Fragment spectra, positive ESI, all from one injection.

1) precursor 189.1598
84.080=100(C5H10N+) 130.085=10(C6H12NO2+ (C3H9N lost))
144.138=5(C8H18NO+ (CH3NO lost))
Result: Composition C9H21N2O2+; not identified further. RT 92 s.

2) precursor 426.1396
160.075=100(C10H10NO+) 132.080=17(C9H10N+)
132.044=11(C8H6NO+) 393.303=5
170.115=5 99.018=4
179.865=4
Result: Composition C19H24NO10+; not identified further. RT 488 s.

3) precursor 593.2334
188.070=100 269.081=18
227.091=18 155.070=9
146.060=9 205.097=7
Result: Not annotated. RT 331 s.

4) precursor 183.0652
91.054=100(C7H7+ (C2H4O4 lost)) 119.048=41(C8H7O+ (CH2O2 + H2O lost))
81.069=40(C6H9+) 95.049=19(C6H7O+ (C3H4O3 lost))
97.028=16(C5H5O2+ (C4H6O2 lost)) 109.064=16(C7H9O+ (C2H2O3 lost))
147.044=11(C9H7O2+ (2 H2O lost)) 113.963=5
Result: Ion C9H11O4+, likely [M+H]+ of C9H10O4; structure open. RT 431 s.

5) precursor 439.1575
439.156=100(precursor) 202.059=16(C10H11NaO3+•)
185.041=10(C6H10NaO5+) 259.076=6
201.036=4(C6H10NaO6+) 113.020=4(C3H6NaO3+)
138.055=4 277.104=3(C13H18NaO5+)
140.095=3 162.020=2
362.389=2 280.994=2
203.052=2(C6H12NaO6+) 385.345=2
113.132=2(C8H17+)
Result: Ion C19H28NaO10+, likely [M+Na]+ of C19H28O10; structure open. RT 405 s.
Chance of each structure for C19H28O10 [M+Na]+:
  COc1cc(C=CCO)ccc1OC(CO)COC1OC(CO)C(O)C(O)C1O 0.41
  none of these 0.59

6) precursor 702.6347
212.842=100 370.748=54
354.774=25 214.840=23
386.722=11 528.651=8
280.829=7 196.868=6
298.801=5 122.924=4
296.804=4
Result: No annotation. RT 96 s.

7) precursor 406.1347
109.028=100(C6H5O2+) 127.038=80(C6H7O3+)
141.054=74(C7H9O3+) 85.028=70(C4H5O2+)
159.028=43(C6H7O5+) 97.028=31(C5H5O2+)
105.018=30(C3H5O4+) 145.049=21(C6H9O4+)
165.054=18(C9H9O3+) 99.044=17(C5H7O2+)
87.007=16(C3H3O3+) 203.070=15(C12H11O3+)
249.076=14(C13H13O5+) 207.065=14(C11H11O4+)
81.033=12(C5H5O+) 133.028=12(C8H5O2+)
129.018=12(C5H5O4+) 231.066=11
189.038=6(C7H9O6+) 205.049=6(C11H9O4+)
147.042=6(C9H7O2+) 177.055=6(C10H9O3+)
108.045=6 242.101=5(C11H16NO5+)
117.018=5(C4H5O4+)
Result: Ion C16H24NO11+, likely [M+NH4]+ of C16H20O11; structure open. Likely class: Organooxygen compounds. RT 349 s.
Chance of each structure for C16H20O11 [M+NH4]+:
  COc1cc(OC2OC(COC(=O)CC(=O)O)C(O)C(O)C2O)ccc1O (in silico) 0.13
  none of these 0.87

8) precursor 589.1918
137.059=100(C8H9O2+) 291.101=56(C19H15O3+)
279.101=53(C18H15O3+) 311.127=52
323.128=52 175.075=52(C11H11O2+)
251.106=41(C17H15O2+) 161.059=26(C10H9O2+)
187.075=21(C12H11O2+) 199.075=17(C13H11O2+)
263.106=12(C18H15O2+) 259.076=11
127.038=10(C6H7O3+) 85.028=10(C4H5O2+)
292.109=10 247.076=9
219.079=8(C16H11O+) 308.105=7
109.028=7(C6H5O2+) 280.110=7
159.028=6(C6H7O5+) 295.132=5(C19H19O3+)
296.104=5 231.080=5(C17H11O+)
260.080=5 321.115=5
99.043=5(C5H7O2+) 303.103=4
Result: Composition C29H33O13+; not identified further. RT 522 s.

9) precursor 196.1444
196.144=100(precursor) 153.102=67(C8H13N2O+ (C2H5N lost))
178.133=35(C10H16N3+ (H2O lost)) 113.070=34(C5H9N2O+ (C5H9N lost))
179.116=7 116.075=6
Result: Ion C10H18N3O+, likely [M+H]+ of C10H17N3O; structure open. RT 109 s.

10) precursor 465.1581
465.158=100(precursor) 335.094=37(C11H20NaO10+)
317.084=35(C11H18NaO9+) 333.115=22(C12H22NaO9+)
171.062=10(C6H12NaO4+) 419.156=4
184.058=4 211.167=4(C11H24NaO2+)
401.051=3 110.906=3
306.749=3 86.097=3
Result: Ion C17H30NaO13+, likely [M+Na]+ of C17H30O13; structure open. RT 165 s.

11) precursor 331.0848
181.049=100(C9H9O4+) 199.042=92(C9H11O3S+)
185.026=71(C8H9O3S+) 241.053=70(C11H13O4S+ (C3H6O3 lost))
209.081=29(C11H13O4+) 184.019=23(C8H8O3S+•)
103.021=20(C4H7OS+) 177.054=19(C10H9O3+)
123.044=15(C7H7O2+) 149.026=13(C5H9O3S+)
155.070=12(C8H11O3+) 89.005=10(C3H5OS+)
153.054=10(C8H9O3+) 105.000=9(C3H5O2S+)
131.016=9(C5H7O2S+) 239.074=9(C12H15O3S+ (C2H4O4 lost))
85.010=8(C4H5S+) 205.086=8(C12H13O3+)
95.049=8(C6H7O+) 169.049=6(C8H9O4+)
140.046=6 207.047=6(C11H11O2S+)
173.060=5 86.990=5(C3H3OS+)
149.059=5(C9H9O2+)
Result: Ion C14H19O7S+, likely [M+H]+ of C14H18O7S; structure open. RT 517 s.
Chance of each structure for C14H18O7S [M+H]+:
  COc1cc(C(=O)CCSCC(O)C(=O)O)cc(OC)c1O (in silico) 0.15
  none of these 0.85

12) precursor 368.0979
206.045=100(C10H8NO4+) 178.050=38(C9H8NO3+)
206.067=4
Result: Composition C16H18NO9+; not identified further. RT 204 s.

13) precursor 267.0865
177.054=100(C10H9O3+ (C3H6O3 lost)) 153.054=25(C8H9O3+)
147.044=24(C9H7O2+) 192.041=13(C10H8O4+•)
162.031=8 119.049=7(C8H7O+)
203.070=7(C12H11O3+ (CH2O2 + H2O lost)) 189.053=6(C11H9O3+ (C2H6O3 lost))
171.043=5(C11H7O2+ (C2H8O4 lost)) 161.060=4(C10H9O2+)
165.055=4 175.038=4(C10H7O3+ (C3H8O3 lost))
Result: Composition C13H15O6+; not identified further. RT 211 s.

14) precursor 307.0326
113.034=100(C4H5N2O2+) 136.039=63(C7H6NO2+)
179.044=55(C8H7N2O3+) 98.984=52(H4O4P+)
168.065=27(C8H10NO3+) 148.039=25(C8H6NO2+)
195.005=20(C5H8O6P+) 271.092=20
254.066=19 208.060=18
166.049=17(C8H8NO3+) 226.070=15
97.028=15(C5H5O2+) 87.055=15(C3H7N2O+)
164.994=15(C4H6O5P+) 212.055=12(C9H10NO5+ (H2NO3P lost))
180.065=10 85.028=10(C4H5O2+)
213.017=9 84.044=8(C4H6NO+)
186.075=8(C8H12NO4+) 156.065=8(C7H10NO3+)
108.044=7(C6H6NO+) 140.070=7(C7H10NO2+)
162.053=7(C9H8NO2+) 143.888=6
227.101=6 230.065=5
126.055=4(C6H8NO2+)
Result: Composition C9H12N2O8P+; not identified further. RT 107 s.
Chance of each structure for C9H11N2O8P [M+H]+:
  O=C1CC2OCC3OC(C4OP(=O)(O)OC34)N2C(=O)N1 0.11
  O=c1ccn2c(n1)OC1C(OP(=O)(O)O)C(CO)OC12 (in silico) 0.04
  none of these 0.85

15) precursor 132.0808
117.057=100(C8H7N+•) 132.080=45(precursor)
115.054=35(C9H7+ (NH3 lost)) 95.049=34
104.049=17(C7H6N+ (C2H4 lost)) 105.069=14(C8H9+ (HCN lost))
105.044=14 130.065=12
96.044=6
Result: Composition C9H10N+; not identified further. Possibly formed in the source. RT 339 s.

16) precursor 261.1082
136.075=100(C8H10NO+) 119.049=24(C8H7O+)
216.032=13 98.096=12(C6H12N+)
91.054=11(C7H7+) 156.138=9
123.044=9(C7H7O2+) 84.080=8(C5H10N+)
198.112=7 86.096=6(C5H12N+)
174.149=6 165.055=5
161.092=5(C6H13N2O3+) 84.044=5(C4H6NO+)
83.947=4 87.099=4
100.021=4
Result: Formula only (level 4): C10H16N2O6, [M+H]+. RT 110 s.

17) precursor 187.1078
114.054=100(C5H8NO2+ (C3H7NO lost)) 142.049=45(C6H8NO3+ (C2H7N lost))
100.075=31(C5H10NO+ (C3H5NO2 lost)) 83.049=28(C5H7O+)
82.065=21(C5H8N+) 146.081=18(C6H12NO3+ (C2H3N lost))
101.059=17(C5H9O2+ (C3H6N2O lost)) 142.085=17(C7H12NO2+ (CH3NO lost))
96.080=12(C6H10N+ (C2H5NO3 lost)) 84.044=10(C4H6NO+)
128.070=9(C6H10NO2+ (C2H5NO lost)) 87.007=6(C3H3O3+)
124.039=6(C6H6NO2+ (C2H9NO lost)) 135.174=5
113.059=5(C6H9O2+ (C2H6N2O lost)) 96.043=5(C5H6NO+ (C3H9NO2 lost))
Result: Composition C8H15N2O3+; not identified further. RT 112 s.

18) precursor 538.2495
132.101=100(C6H14NO2+) 86.096=65(C5H12N+)
167.070=27(C9H11O3+) 177.054=11(C10H9O3+)
209.080=10(C11H13O4+) 227.091=6(C11H15O5+)
Result: Best ion formula, uncertain: C23H40NO13+. RT 163 s.

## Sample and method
Source: Sorghum bicolor
Mass spectrometer: Orbitrap Fusion
Study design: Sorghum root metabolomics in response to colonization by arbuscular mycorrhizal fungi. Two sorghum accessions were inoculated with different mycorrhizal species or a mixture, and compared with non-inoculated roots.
This injection: strain: accession PI56; material: root; method: HSS T3 reversed-phase LC, positive ESI, Orbitrap Fusion
Dataset: Sorghum Root Metabolomics
Tags: Sorghum, root, plant
